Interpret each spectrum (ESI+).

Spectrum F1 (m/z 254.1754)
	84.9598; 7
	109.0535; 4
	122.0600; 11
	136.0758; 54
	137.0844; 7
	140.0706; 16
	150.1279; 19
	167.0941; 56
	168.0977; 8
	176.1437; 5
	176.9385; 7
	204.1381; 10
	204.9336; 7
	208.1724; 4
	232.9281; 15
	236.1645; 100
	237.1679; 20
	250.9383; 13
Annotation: Ion C14H24NO3+, likely [M+H]+ of C14H23NO3; structure open. RT = 3.4 min.
Annotated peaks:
- 122.0600: C7H8NO+
- 136.0758: C8H10NO+
- 140.0706: C7H10NO2+
- 150.1279: C10H16N+
- 167.0941: C9H13NO2+•
- 176.1437: C12H18N+ loss of C2H6O3
- 204.1381: C13H18NO+ loss of CH6O2
- 236.1645: C14H22NO2+ loss of H2O

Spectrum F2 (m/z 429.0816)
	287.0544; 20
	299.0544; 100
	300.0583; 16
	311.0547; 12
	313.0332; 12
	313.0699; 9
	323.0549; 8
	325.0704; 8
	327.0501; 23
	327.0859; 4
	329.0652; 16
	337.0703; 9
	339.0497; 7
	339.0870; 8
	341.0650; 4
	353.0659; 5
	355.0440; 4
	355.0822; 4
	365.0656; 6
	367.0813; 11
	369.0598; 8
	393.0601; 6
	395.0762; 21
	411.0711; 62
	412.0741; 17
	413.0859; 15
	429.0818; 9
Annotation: The ion is C21H17O10+. Class: Flavonoids. RT = 3.0 min.
Annotated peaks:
- 287.0544: C15H11O6+
- 299.0544: C16H11O6+
- 311.0547: C17H11O6+
- 313.0332: C16H9O7+
- 313.0699: C17H13O6+
- 323.0549: C18H11O6+
- 325.0704: C18H13O6+
- 327.0501: C17H11O7+
- 327.0859: C18H15O6+
- 329.0652: C17H13O7+
- 337.0703: C19H13O6+ loss of C2H4O4
- 339.0497: C18H11O7+ loss of C3H6O3
- 339.0870: C19H15O6+ loss of C2H2O4
- 341.0650: C18H13O7+ loss of C3H4O3
- 353.0659: C19H13O7+ loss of C2H4O3
- 355.0440: C18H11O8+ loss of C3H6O2
- 355.0822: C19H15O7+ loss of C2H2O3
- 365.0656: C20H13O7+ loss of CH2O2 + H2O
- 367.0813: C20H15O7+ loss of CH2O3
- 369.0598: C19H13O8+ loss of C2H4O2
- 393.0601: C21H13O8+ loss of 2 H2O
- 411.0711: C21H15O9+ loss of H2O
- 429.0818: precursor

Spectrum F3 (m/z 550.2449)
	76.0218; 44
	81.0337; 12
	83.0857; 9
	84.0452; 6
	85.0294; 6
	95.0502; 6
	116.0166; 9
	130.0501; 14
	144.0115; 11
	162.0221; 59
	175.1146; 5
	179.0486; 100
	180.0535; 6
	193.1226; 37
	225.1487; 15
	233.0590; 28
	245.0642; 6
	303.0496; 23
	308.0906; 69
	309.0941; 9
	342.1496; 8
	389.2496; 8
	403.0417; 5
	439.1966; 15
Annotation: Ion C23H40N3O10S+, likely [M+H]+ of C23H39N3O10S; structure open. RT = 2.8 min.
Annotated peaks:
- 76.0218: C2H6NS+
- 81.0337: C5H5O+
- 83.0857: C6H11+
- 84.0452: C4H6NO+
- 85.0294: C4H5O2+
- 95.0502: C6H7O+
- 116.0166: C4H6NOS+
- 130.0501: C5H8NO3+
- 144.0115: C5H6NO2S+
- 162.0221: C5H8NO3S+
- 175.1146: C9H19OS+
- 193.1226: C12H17O2+
- 225.1487: C13H21O3+
- 303.0496: C7H15N2O9S+
- 308.0906: C10H18N3O6S+
- 439.1966: C22H31O9+

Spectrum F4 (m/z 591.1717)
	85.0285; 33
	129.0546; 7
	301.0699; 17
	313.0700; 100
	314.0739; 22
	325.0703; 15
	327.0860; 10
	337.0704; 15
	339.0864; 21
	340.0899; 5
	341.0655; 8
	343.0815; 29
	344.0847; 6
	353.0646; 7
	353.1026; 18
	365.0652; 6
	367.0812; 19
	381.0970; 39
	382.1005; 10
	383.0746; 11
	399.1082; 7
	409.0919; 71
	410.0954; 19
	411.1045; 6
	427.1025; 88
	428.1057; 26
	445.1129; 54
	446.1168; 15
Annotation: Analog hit: Cassiaoccidentalin A | CC1OC(c2c(O)cc3oc(-c4ccc(O)cc4)cc(=O)c3c2O)C(OC2OC(C)C(O)C(O)C2O)C(=O)C1O | [M+H]+ | delta +30.0106 | +CH2O. Ion C28H31O14+, neutral C28H30O14. The scaffold is a hypothesis. RT = 3.1 min.
Annotated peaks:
- 85.0285: C4H5O2+
- 129.0546: C6H9O3+
- 301.0699: C16H13O6+
- 313.0700: C17H13O6+
- 325.0703: C18H13O6+
- 327.0860: C18H15O6+
- 337.0704: C19H13O6+
- 339.0864: C19H15O6+
- 341.0655: C18H13O7+
- 343.0815: C18H15O7+
- 353.0646: C19H13O7+
- 353.1026: C20H17O6+
- 365.0652: C20H13O7+
- 367.0812: C20H15O7+
- 381.0970: C21H17O7+
- 399.1082: C21H19O8+
- 409.0919: C22H17O8+
- 427.1025: C22H19O9+
- 445.1129: C22H21O10+

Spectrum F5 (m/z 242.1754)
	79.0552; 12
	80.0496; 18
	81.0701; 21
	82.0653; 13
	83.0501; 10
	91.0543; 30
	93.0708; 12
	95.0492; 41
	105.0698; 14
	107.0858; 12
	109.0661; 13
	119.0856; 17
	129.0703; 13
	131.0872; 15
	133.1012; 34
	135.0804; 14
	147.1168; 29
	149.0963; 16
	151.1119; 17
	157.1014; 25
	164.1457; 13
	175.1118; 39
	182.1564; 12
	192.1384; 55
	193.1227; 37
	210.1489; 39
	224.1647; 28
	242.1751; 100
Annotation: The ion is C13H24NO3+. RT = 3.0 min.
Annotated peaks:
- 79.0552: C6H7+
- 80.0496: C5H6N+
- 81.0701: C6H9+
- 82.0653: C5H8N+
- 83.0501: C5H7O+
- 91.0543: C7H7+
- 93.0708: C7H9+
- 95.0492: C6H7O+
- 105.0698: C8H9+
- 107.0858: C8H11+
- 119.0856: C9H11+
- 129.0703: C10H9+
- 133.1012: C10H13+
- 147.1168: C11H15+ loss of C2H9NO3
- 149.0963: C10H13O+ loss of C3H11NO2
- 151.1119: C10H15O+ loss of C3H9NO2
- 157.1014: C12H13+ loss of CH11NO3
- 175.1118: C12H15O+ loss of CH9NO2
- 192.1384: C12H18NO+ loss of CH6O2
- 193.1227: C12H17O2+ loss of CH7NO
- 210.1489: C12H20NO2+ loss of CH4O
- 224.1647: C13H22NO2+ loss of H2O
- 242.1751: precursor

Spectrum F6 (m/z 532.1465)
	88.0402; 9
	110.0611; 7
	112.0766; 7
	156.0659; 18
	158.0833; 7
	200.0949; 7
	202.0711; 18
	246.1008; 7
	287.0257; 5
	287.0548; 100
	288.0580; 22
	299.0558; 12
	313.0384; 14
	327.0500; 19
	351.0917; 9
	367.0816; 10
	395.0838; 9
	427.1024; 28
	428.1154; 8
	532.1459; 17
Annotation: No annotation. RT = 3.4 min

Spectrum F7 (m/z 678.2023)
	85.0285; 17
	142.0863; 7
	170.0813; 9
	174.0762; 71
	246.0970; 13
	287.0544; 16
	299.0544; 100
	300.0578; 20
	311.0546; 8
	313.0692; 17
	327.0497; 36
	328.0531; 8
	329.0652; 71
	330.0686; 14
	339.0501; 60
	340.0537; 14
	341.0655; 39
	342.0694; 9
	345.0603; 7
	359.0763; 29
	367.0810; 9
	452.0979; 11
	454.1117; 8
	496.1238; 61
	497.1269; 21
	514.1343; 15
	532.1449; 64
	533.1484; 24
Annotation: Ion C31H36NO16+, likely [M+H]+ of C31H35NO16; structure open. RT = 2.9 min.
Annotated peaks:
- 85.0285: C4H5O2+
- 142.0863: C7H12NO2+
- 170.0813: C8H12NO3+
- 174.0762: C7H12NO4+
- 246.0970: C10H16NO6+
- 287.0544: C15H11O6+
- 299.0544: C16H11O6+
- 311.0546: C17H11O6+
- 327.0497: C17H11O7+
- 329.0652: C17H13O7+
- 339.0501: C18H11O7+
- 341.0655: C18H13O7+
- 345.0603: C17H13O8+
- 359.0763: C18H15O8+
- 367.0810: C20H15O7+
- 452.0979: C23H18NO9+
- 454.1117: C23H20NO9+
- 496.1238: C25H22NO10+
- 514.1343: C25H24NO11+
- 532.1449: C25H26NO12+

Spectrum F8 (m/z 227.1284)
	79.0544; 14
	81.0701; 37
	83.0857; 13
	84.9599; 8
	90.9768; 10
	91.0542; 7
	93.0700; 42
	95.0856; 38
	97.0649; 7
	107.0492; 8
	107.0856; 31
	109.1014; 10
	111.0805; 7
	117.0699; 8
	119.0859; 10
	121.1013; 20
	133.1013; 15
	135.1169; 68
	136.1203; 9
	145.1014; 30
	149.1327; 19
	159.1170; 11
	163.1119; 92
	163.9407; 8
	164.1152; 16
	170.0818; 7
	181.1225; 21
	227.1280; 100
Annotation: Ion C12H19O4+, likely [M+H]+ of C12H18O4; structure open. RT = 3.4 min.
Annotated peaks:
- 79.0544: C6H7+
- 81.0701: C6H9+
- 83.0857: C6H11+
- 91.0542: C7H7+
- 93.0700: C7H9+
- 95.0856: C7H11+
- 97.0649: C6H9O+
- 107.0492: C7H7O+
- 107.0856: C8H11+
- 109.1014: C8H13+
- 111.0805: C7H11O+
- 117.0699: C9H9+
- 119.0859: C9H11+
- 121.1013: C9H13+
- 133.1013: C10H13+ loss of C2H6O4
- 135.1169: C10H15+ loss of C2H4O4
- 145.1014: C11H13+ loss of CH6O4
- 149.1327: C11H17+ loss of CH2O4
- 163.1119: C11H15O+ loss of CH2O2 + H2O
- 181.1225: C11H17O2+ loss of CH2O2
- 227.1280: precursor

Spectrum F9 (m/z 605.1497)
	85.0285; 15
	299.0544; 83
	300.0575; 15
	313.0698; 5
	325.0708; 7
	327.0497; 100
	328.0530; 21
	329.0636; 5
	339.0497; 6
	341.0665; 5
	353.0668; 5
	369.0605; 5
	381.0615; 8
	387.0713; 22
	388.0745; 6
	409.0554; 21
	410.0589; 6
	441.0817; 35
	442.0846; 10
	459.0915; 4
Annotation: Ion C28H29O15+, likely [M+H]+ of C28H28O15; structure open. Class: Naphthacenes. RT = 3.0 min.
Candidates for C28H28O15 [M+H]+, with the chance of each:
- 8-demethyl-8-rhamnosyl-tetracenomycin C, COC(=O)c1c(OC2OC(C)C(O)C(O)C2O)cc2cc3c(c(O)c2c1C)C(=O)C1(O)C(=O)C=C(OC)C(O)C1(O)C3=O: 44%
- other: 56%
Annotated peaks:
- 85.0285: C4H5O2+
- 299.0544: C16H11O6+
- 313.0698: C17H13O6+
- 325.0708: C18H13O6+
- 327.0497: C17H11O7+
- 339.0497: C18H11O7+
- 341.0665: C18H13O7+
- 353.0668: C19H13O7+
- 369.0605: C19H13O8+
- 381.0615: C20H13O8+
- 387.0713: C19H15O9+
- 409.0554: C21H13O9+
- 441.0817: C22H17O10+
- 459.0915: C22H19O11+

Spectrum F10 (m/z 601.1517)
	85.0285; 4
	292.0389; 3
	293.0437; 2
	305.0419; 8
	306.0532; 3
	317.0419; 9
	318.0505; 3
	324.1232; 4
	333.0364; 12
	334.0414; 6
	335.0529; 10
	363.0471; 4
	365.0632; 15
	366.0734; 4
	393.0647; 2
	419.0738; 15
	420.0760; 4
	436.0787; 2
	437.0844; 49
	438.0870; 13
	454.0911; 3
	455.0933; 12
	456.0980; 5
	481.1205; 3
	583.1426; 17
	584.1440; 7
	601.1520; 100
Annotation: Level 3: C27H30O14 | [M+Na]+ | isovitexin 2''-O-rhamnoside or isomer | CC1OC(OC2C(c3c(O)cc4oc(-c5ccc(O)cc5)cc(=O)c4c3O)OC(CO)C(O)C2O)C(O)C(O)C1O. Belongs to Phenylpropanoids and polyketides / Flavonoids. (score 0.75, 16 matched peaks). RT = 3.0 min.
Annotated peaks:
- 85.0285: C4H5O2+
- 293.0437: C17H9O5+
- 305.0419: C16H10NaO5+
- 335.0529: C17H12NaO6+
- 365.0632: C18H14NaO7+
- 419.0738: C21H16NaO8+
- 437.0844: C21H18NaO9+
- 455.0933: C21H20NaO10+
- 583.1426: C27H28NaO13+ loss of H2O
- 601.1520: precursor

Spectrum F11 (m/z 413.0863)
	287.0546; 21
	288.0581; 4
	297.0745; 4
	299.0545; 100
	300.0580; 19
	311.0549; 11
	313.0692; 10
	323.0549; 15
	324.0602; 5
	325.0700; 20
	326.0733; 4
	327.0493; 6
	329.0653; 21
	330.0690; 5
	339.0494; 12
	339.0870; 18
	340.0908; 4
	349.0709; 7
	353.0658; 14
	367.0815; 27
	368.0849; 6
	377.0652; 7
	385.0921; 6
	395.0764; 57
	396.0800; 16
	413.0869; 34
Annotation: The ion is C21H17O9+. RT = 2.9 min.
Annotated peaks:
- 287.0546: C15H11O6+
- 299.0545: C16H11O6+
- 311.0549: C17H11O6+
- 323.0549: C18H11O6+ loss of C3H6O3
- 325.0700: C18H13O6+ loss of C3H4O3
- 327.0493: C17H11O7+ loss of C4H6O2
- 329.0653: C17H13O7+ loss of C4H4O2
- 339.0494: C18H11O7+ loss of C3H6O2
- 339.0870: C19H15O6+ loss of C2H2O3
- 349.0709: C20H13O6+ loss of CH2O2 + H2O
- 353.0658: C19H13O7+ loss of C2H4O2
- 367.0815: C20H15O7+ loss of CH2O2
- 377.0652: C21H13O7+ loss of 2 H2O
- 385.0921: C20H17O8+ loss of CO
- 395.0764: C21H15O8+ loss of H2O
- 413.0869: precursor

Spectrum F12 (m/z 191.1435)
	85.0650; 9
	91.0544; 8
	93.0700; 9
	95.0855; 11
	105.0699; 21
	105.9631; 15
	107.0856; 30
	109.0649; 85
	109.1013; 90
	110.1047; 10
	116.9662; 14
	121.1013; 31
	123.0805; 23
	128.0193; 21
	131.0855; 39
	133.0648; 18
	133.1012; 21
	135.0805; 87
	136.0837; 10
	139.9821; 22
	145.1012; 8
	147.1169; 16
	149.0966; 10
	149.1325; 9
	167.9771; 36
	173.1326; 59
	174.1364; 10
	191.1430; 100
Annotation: The ion is C13H19O+. RT = 3.2 min.
Candidates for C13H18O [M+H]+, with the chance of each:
- 4-(2,6,6-trimethylcyclohex-2-en-1-ylidene)but-3-en-2-one, CC(=O)C=C=C1C(C)=CCCC1(C)C: 36%
- 4-[(E)-but-2-enylidene]-3,5,5-trimethylcyclohex-2-en-1-one, CC=CC=C1C(C)=CC(=O)CC1(C)C: 7%
- 4,8,8a-trimethyl-1,4a,5,6-tetrahydronaphthalen-2-one, CC1=CC(=O)CC2(C)C(C)=CCCC12: 4%
- other: 53%
Annotated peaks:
- 85.0650: C5H9O+
- 91.0544: C7H7+
- 93.0700: C7H9+ loss of C6H10O
- 95.0855: C7H11+ loss of C6H8O
- 105.0699: C8H9+ loss of C5H10O
- 107.0856: C8H11+ loss of C5H8O
- 109.0649: C7H9O+ loss of C6H10
- 109.1013: C8H13+ loss of C5H6O
- 121.1013: C9H13+ loss of C4H6O
- 123.0805: C8H11O+ loss of C5H8
- 131.0855: C10H11+ loss of C3H8O
- 133.0648: C9H9O+ loss of C4H10
- 133.1012: C10H13+ loss of C3H6O
- 135.0805: C9H11O+ loss of C4H8
- 145.1012: C11H13+ loss of C2H6O
- 147.1169: C11H15+ loss of C2H4O
- 149.0966: C10H13O+ loss of C3H6
- 149.1325: C11H17+ loss of C2H2O
- 173.1326: C13H17+ loss of H2O
- 191.1430: precursor

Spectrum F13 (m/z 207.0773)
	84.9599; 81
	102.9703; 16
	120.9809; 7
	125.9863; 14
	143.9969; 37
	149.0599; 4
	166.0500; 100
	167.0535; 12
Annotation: No annotation. RT = 3.3 min

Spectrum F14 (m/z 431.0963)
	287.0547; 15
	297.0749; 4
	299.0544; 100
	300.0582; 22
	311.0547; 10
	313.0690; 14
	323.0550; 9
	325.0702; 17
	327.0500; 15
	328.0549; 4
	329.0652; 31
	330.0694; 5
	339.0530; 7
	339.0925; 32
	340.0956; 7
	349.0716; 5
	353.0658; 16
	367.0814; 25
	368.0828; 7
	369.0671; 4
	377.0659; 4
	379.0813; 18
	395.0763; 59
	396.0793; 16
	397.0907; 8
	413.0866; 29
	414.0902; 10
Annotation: The ion is C21H19O10+. Class: Flavonoids. Possibly formed in the source. RT = 3.1 min.
Annotated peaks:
- 287.0547: C15H11O6+
- 297.0749: C17H13O5+
- 299.0544: C16H11O6+
- 311.0547: C17H11O6+
- 323.0550: C18H11O6+
- 325.0702: C18H13O6+
- 327.0500: C17H11O7+
- 329.0652: C17H13O7+
- 349.0716: C20H13O6+ loss of CH6O4
- 353.0658: C19H13O7+ loss of C2H6O3
- 367.0814: C20H15O7+ loss of CH2O2 + H2O
- 377.0659: C21H13O7+ loss of 3 H2O
- 395.0763: C21H15O8+ loss of 2 H2O
- 413.0866: C21H17O9+ loss of H2O

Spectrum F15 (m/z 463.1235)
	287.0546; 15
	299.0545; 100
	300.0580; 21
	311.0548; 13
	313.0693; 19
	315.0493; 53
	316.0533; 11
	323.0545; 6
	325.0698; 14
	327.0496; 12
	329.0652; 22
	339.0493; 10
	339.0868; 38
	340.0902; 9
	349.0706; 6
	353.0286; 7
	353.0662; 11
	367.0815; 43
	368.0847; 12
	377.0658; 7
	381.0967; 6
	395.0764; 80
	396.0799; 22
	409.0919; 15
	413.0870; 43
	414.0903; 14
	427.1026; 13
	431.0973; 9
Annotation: The ion is C22H23O11+. RT = 3.0 min.
Annotated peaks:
- 287.0546: C15H11O6+
- 299.0545: C16H11O6+
- 311.0548: C17H11O6+
- 315.0493: C16H11O7+
- 325.0698: C18H13O6+
- 327.0496: C17H11O7+
- 329.0652: C17H13O7+
- 339.0868: C19H15O6+
- 349.0706: C20H13O6+
- 353.0662: C19H13O7+
- 367.0815: C20H15O7+ loss of C2H8O4
- 377.0658: C21H13O7+ loss of CH10O4
- 381.0967: C21H17O7+ loss of CH6O4
- 395.0764: C21H15O8+ loss of CH8O3
- 409.0919: C22H17O8+ loss of 3 H2O
- 413.0870: C21H17O9+ loss of CH6O2
- 427.1026: C22H19O9+ loss of 2 H2O
- 431.0973: C21H19O10+ loss of CH4O

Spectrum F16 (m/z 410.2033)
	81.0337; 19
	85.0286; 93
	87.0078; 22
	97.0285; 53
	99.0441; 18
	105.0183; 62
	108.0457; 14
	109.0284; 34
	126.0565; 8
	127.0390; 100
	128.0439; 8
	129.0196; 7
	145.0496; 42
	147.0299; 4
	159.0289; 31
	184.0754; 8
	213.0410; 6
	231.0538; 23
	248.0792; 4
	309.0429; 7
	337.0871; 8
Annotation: Ion C17H32NO10+, likely [M+NH4]+ of C17H28O10; structure open. RT = 3.4 min.
Candidates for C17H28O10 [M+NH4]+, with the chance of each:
- CCCCCCCC(=O)OC1OC(COC(=O)CC(=O)O)C(O)C(O)C1O (in silico): 19%
- other: 81%
Annotated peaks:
- 81.0337: C5H5O+
- 85.0286: C4H5O2+
- 87.0078: C3H3O3+
- 97.0285: C5H5O2+
- 99.0441: C5H7O2+
- 105.0183: C3H5O4+
- 109.0284: C6H5O2+
- 127.0390: C6H7O3+
- 145.0496: C6H9O4+
- 159.0289: C6H7O5+
- 184.0754: C12H10NO+

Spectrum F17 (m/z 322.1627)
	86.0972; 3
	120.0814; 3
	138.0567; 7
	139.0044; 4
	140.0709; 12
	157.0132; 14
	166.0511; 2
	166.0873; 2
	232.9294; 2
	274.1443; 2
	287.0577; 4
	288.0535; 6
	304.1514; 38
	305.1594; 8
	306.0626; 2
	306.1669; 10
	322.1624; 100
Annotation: The ion is C15H25NNaO5+. This ion alone may not settle the call. RT = 3.2 min.
Annotated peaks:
- 86.0972: C5H12N+
- 120.0814: C8H10N+
- 140.0709: C7H10NO2+
- 157.0132: C6H5O5+
- 166.0873: C9H12NO2+
- 304.1514: C15H23NNaO4+ loss of H2O
- 305.1594: C15H24NNaO4+•
- 322.1624: precursor

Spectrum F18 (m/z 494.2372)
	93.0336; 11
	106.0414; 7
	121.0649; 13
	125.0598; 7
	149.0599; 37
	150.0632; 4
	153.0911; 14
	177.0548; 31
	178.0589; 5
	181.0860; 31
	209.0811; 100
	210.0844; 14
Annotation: Ion C25H36NO9+, likely [M+NH4]+ of C25H32O9; structure open. RT = 2.8 min.
Candidates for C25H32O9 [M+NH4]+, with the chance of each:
- COc1cc(C(OC(C)=O)C(C)Oc2c(OC)cc(C=CCO)cc2OC)cc(OC)c1OC: 12%
- other: 88%
Annotated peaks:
- 93.0336: C6H5O+
- 121.0649: C8H9O+
- 125.0598: C7H9O2+
- 149.0599: C9H9O2+
- 153.0911: C9H13O2+
- 177.0548: C10H9O3+
- 181.0860: C10H13O3+
- 209.0811: C11H13O4+

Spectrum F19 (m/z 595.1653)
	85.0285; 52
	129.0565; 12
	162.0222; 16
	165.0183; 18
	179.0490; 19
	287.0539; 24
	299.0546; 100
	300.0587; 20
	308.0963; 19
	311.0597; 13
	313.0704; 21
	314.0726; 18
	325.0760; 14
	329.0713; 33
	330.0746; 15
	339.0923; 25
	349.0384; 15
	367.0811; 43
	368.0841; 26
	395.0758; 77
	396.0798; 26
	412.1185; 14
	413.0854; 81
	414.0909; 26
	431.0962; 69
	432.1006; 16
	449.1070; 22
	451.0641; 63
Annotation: The ion is C27H31O15+. RT = 3.1 min.
Annotated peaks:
- 85.0285: C4H5O2+
- 165.0183: C8H5O4+
- 179.0490: C13H7O+
- 299.0546: C16H11O6+
- 313.0704: C17H13O6+
- 325.0760: C11H17O11+
- 329.0713: C10H17O12+
- 339.0923: C12H19O11+
- 367.0811: C20H15O7+
- 413.0854: C21H17O9+
- 431.0962: C21H19O10+
- 449.1070: C21H21O11+

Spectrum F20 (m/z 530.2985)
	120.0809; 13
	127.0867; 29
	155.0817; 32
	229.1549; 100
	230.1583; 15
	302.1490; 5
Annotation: Ion C27H40N5O6+, likely [M+H]+ of C27H39N5O6; structure open. Class: Polypeptides. RT = 2.8 min.
Candidates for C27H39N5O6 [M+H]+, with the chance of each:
- CCC(C)C(NC(=O)C1CCCN1C(=O)C(Cc1ccccc1)NC(=O)C1CCCN1C(=O)CN)C(=O)O: 49%
- CC(C)CC(NC(=O)C1CCCN1C(=O)C(Cc1ccccc1)NC(=O)C1CCCN1C(=O)CN)C(=O)O: 21%
- other: 30%
Annotated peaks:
- 120.0809: C8H10N+
- 127.0867: C6H11N2O+
- 155.0817: C7H11N2O2+
- 229.1549: C11H21N2O3+
- 302.1490: C16H20N3O3+

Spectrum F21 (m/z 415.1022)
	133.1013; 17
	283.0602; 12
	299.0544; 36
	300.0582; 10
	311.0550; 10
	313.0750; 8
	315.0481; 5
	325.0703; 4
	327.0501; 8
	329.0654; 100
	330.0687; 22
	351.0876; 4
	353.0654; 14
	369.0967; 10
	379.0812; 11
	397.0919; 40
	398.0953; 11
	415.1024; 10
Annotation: The ion is C21H19O9+. Class: Flavonoids. RT = 3.2 min.
Annotated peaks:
- 133.1013: C10H13+
- 283.0602: C16H11O5+
- 299.0544: C16H11O6+
- 311.0550: C17H11O6+
- 325.0703: C18H13O6+ loss of C3H6O3
- 327.0501: C17H11O7+ loss of C4H8O2
- 329.0654: C17H13O7+ loss of C4H6O2
- 351.0876: C20H15O6+ loss of CH2O2 + H2O
- 353.0654: C19H13O7+ loss of C2H6O2
- 369.0967: C20H17O7+ loss of CH2O2
- 379.0812: C21H15O7+ loss of 2 H2O
- 397.0919: C21H17O8+ loss of H2O
- 415.1024: precursor

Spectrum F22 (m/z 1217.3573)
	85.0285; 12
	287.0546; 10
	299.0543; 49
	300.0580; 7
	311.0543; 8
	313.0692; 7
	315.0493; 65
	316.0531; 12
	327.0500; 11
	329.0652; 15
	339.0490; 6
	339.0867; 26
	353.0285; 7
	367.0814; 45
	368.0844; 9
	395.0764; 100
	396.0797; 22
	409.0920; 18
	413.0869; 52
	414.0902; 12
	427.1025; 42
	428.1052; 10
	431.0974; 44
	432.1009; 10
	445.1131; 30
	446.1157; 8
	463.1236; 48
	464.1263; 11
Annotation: The ion is C56H65O30+. RT = 3.0 min.
Annotated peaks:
- 85.0285: C4H5O2+
- 287.0546: C15H11O6+
- 299.0543: C16H11O6+
- 311.0543: C17H11O6+
- 315.0493: C16H11O7+
- 327.0500: C17H11O7+
- 329.0652: C17H13O7+
- 339.0490: C18H11O7+
- 339.0867: C19H15O6+
- 367.0814: C20H15O7+
- 395.0764: C21H15O8+
- 409.0920: C22H17O8+
- 413.0869: C21H17O9+
- 427.1025: C22H19O9+
- 431.0974: C21H19O10+
- 445.1131: C22H21O10+
- 463.1236: C22H23O11+

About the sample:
Organism: Zea mays
Instrument: Q-Exactive
Study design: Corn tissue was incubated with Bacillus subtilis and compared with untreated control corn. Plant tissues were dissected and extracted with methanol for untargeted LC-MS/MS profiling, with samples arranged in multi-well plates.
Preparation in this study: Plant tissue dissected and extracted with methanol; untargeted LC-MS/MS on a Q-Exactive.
Treatment: untreated control
Material: corn plant tissue
Extract: methanol
Study: Corn-Bacillus Interaction V
Tags: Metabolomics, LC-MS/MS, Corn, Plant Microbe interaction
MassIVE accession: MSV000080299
